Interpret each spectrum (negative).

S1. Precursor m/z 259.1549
57.035 19 C3H5O-
59.014 52 C2H3O2-
63.034 15
75.906 13
87.009 100 C3H3O3-
99.045 28 C5H7O2-
143.071 23 C7H11O3-
225.207 13
259.155 53 precursor
Interpretation: Ion formula C13H23O5-; adduct and structure open. Estimated probability 1.00. RT = 645 s Energy setting: 30.

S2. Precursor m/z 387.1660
57.035 17 C3H5O-
59.014 100 C2H3O2-
66.045 15
87.008 17 C3H3O3-
143.071 24 C7H11O3-
199.953 14
208.843 14
234.832 15
Interpretation: Ion formula C18H27O9-; adduct and structure open. Estimated probability 0.99. RT = 644 s Energy setting: 30.

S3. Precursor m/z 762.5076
140.013 18 C2H7NO4P-
281.248 81 C18H33O2-
301.217 100 C20H29O2-
313.919 16
422.816 19
Interpretation: phosphatidylethanolamine; PE 18:1_20:5; C43H74NO8P; [M-H]-. RT = 646 s Energy setting: 30.

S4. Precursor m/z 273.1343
50.953 15
59.014 89 C2H3O2-
87.009 56 C3H3O3-
104.852 19
113.061 14 C6H9O2-
213.077 83 C10H13O5- (C3H8O lost)
255.128 14
273.135 100 precursor
Interpretation: Ion formula C13H21O6-; adduct and structure open. Estimated probability 1.00. RT = 644 s Energy setting: 30.

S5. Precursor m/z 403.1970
57.035 17 C3H5O-
59.014 100 C2H3O2-
73.030 16 C3H5O2-
87.009 23 C3H3O3-
97.066 34 C6H9O-
113.061 33 C6H9O2-
232.745 21
Interpretation: Ion formula C19H31O9-; adduct and structure open. Estimated probability 0.99. RT = 645 s Energy setting: 30.

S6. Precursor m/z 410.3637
103.910 12
216.084 12
291.928 11
337.347 36 C23H45O- (C2H3NO2 lost)
382.369 100 C24H48NO2- (CO lost)
410.364 12 precursor
Interpretation: Ion formula C25H48NO3-; adduct and structure open. Estimated probability 0.96. RT = 644 s Energy setting: 30.

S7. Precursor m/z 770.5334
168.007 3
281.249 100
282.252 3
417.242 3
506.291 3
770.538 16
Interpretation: Unassigned. RT = 646 s Energy setting: 30.

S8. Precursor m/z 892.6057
168.044 3
224.070 3
303.233 16 C20H31O2-
305.203 2
305.249 100 C20H33O2-
306.253 6
307.264 23 C20H35O2-
530.328 4
818.570 17 C47H81NO8P- (C3H6O2 lost)
819.569 3
Interpretation: PC 20:3_20:3, C48H84NO8P, [M+CH3COO]-; phosphatidylcholine by its class-specific fragments. Chain lengths come from the fragments; sn-positions and double-bond positions are open. RT = 646 s Energy setting: 30.

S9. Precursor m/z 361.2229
59.014 100 C2H3O2-
73.030 19 C3H5O2-
87.009 23 C3H3O3-
262.159 17
301.166 23 C15H25O6- (C3H8O lost)
Interpretation: Ion formula C18H33O7-; adduct and structure open. Estimated probability 0.96. RT = 645 s Energy setting: 30.

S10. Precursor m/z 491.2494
59.014 100 C2H3O2-
87.009 62 C3H3O3-
97.066 94 C6H9O-
97.980 53
175.173 54
Interpretation: Ion formula C23H39O11-; adduct and structure open. This ion alone may not settle the call. Estimated probability 0.92. RT = 646 s Energy setting: 30.

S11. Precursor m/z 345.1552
57.035 21 C3H5O-
59.014 100 C2H3O2-
87.009 28 C3H3O3-
113.061 21 C6H9O2-
117.965 16
345.154 31 precursor
Interpretation: Ion formula C16H25O8-; adduct and structure open. Estimated probability 0.97. RT = 645 s Energy setting: 30.

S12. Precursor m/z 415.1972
59.014 100 C2H3O2-
87.009 24 C3H3O3-
97.066 12 C6H9O-
113.061 17 C6H9O2-
283.107 12
Interpretation: Ion formula C20H31O9-; adduct and structure open. Estimated probability 0.98. RT = 644 s Energy setting: 30.

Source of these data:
Organism or sample type: Caenorhabditis elegans
Acquired on: Thermo Orbitrap ID-X Tribrid
Study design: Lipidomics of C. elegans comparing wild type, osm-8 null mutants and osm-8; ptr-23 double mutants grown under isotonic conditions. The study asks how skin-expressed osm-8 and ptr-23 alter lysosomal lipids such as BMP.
Run details: genotype: osm-8(dr170) ptr-23(dr180) double mutant; time: day 1 adult; medium: NGM plates with OP50, 51 mM NaCl; method: negative mode lipidomics, C18; material: whole worms (day 1 adults)
Dataset: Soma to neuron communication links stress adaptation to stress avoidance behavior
